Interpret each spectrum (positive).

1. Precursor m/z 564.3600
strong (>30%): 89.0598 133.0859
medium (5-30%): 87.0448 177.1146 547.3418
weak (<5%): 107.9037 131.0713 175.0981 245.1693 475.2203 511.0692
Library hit: dodecaethylene glycol; C24H50O13; [M+NH4]+; C(CO)OCCOCCOCCOCCOCCOCCOCCOCCOCCOCCOCCO. Class: Organic oxygen compounds > Organooxygen compounds. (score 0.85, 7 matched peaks). Retention time: 2.8 min.
Peaks: 177.1146 C11H15NO+•; 133.0859 C6H13O3+ from *CCOCCOCCO; 89.0598 C4H9O2+ from *CCOCCO; 87.0448 C4H7O2+

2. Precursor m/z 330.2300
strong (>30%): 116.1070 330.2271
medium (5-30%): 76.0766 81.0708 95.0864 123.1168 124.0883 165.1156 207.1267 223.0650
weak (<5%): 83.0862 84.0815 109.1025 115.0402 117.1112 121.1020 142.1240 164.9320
Ion C17H32NO5+, likely [M+H]+ of C17H31NO5; structure open. Likely class: Fatty Acyls. (p = 0.93). Retention time: 2.8 min.
Candidates for C17H31NO5 [M+H]+, with the chance of each: COCCN1C(C)(C)CC(OC(=O)CCCC(=O)O)CC1(C)C (in silico) 9%; COCCN1C(C)(C)CC(OC(=O)CCC(=O)OC)CC1(C)C (in silico) 6%; something else 85%
Peaks: 330.2271 precursor; 116.1070 C6H14NO+; 95.0864 C7H11+; 81.0708 C6H9+; 76.0766 C3H10NO+

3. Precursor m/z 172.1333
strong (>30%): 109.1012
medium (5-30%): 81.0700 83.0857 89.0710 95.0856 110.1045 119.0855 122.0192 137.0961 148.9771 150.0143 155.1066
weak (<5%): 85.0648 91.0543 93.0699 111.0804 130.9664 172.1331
Ion C9H18NO2+, likely [M+NH4]+ of C9H14O2; structure open. (p = 0.95). Retention time: 2.9 min.
Peaks: 172.1331 precursor; 155.1066 C9H15O2+; 137.0961 C9H13O+; 119.0855 C9H11+; 111.0804 C7H11O+; 109.1012 C8H13+; 95.0856 C7H11+; 83.0857 C6H11+; 81.0700 C6H9+

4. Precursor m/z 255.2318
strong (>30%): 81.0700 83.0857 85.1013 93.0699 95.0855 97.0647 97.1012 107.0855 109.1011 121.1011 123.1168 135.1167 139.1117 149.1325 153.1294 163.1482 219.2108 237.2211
Composition C16H31O2+; not identified further. Likely class: Fatty Acyls. (p = 1.00). Retention time: 2.9 min.
Peaks: 237.2211 C16H29O+; 219.2108 C16H27+; 139.1117 C9H15O+; 109.1011 C8H13+; 107.0855 C8H11+; 97.1012 C7H13+; 97.0647 C6H9O+; 95.0855 C7H11+; 93.0699 C7H9+; 85.1013 C6H13+; 83.0857 C6H11+; 81.0700 C6H9+

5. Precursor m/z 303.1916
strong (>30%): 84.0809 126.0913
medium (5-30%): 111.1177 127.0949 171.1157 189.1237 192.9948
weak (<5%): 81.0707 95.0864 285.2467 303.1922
Ion C14H27N2O5+, likely [M+H]+ of C14H26N2O5; structure open. Likely class: Carboxylic acids and derivatives. (p = 0.93). Retention time: 2.9 min.
Candidates for C14H26N2O5 [M+H]+, with the chance of each: CC(=O)NCCCCC(NC(=O)CCCCCO)C(=O)O (in silico) 14%; something else 86%
Peaks: 303.1922 precursor; 189.1237 C8H17N2O3+; 126.0913 C7H12NO+; 111.1177 C8H15+; 95.0864 C7H11+; 84.0809 C5H10N+

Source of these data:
The study covers: Homo sapiens, Propionibacterium acnes
Instrument: Q Exactive
Preparation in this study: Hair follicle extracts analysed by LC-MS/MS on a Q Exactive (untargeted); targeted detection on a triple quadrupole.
Material: hair follicle extract
Project: hair follicles propimycin detection
